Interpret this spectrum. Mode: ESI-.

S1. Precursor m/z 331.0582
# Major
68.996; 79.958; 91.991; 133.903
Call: Ion C10H14F3N2O5S-, likely [M+CF3COO]- of C8H14N2O3S; structure open. Class: Carboxylic acids and derivatives. Another ion of the same compound would help confirm this. Eluted at 94 s. CE 53.
Annotated peaks: 68.996 CF3-

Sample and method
Organism or sample type: Mus musculus
Instrument: Thermo Q Exactive Orbitrap
Sample metadata: treatment: intracerebroventricular leptin; dose: 3 µg per mouse; material: duodenum intestinal content; time: 4 h after injection; chromatography: HILIC; Merck SeQuant ZIC-HILIC (150 x 2.1 mm, 5 µm); treatment group: Leptin
Title: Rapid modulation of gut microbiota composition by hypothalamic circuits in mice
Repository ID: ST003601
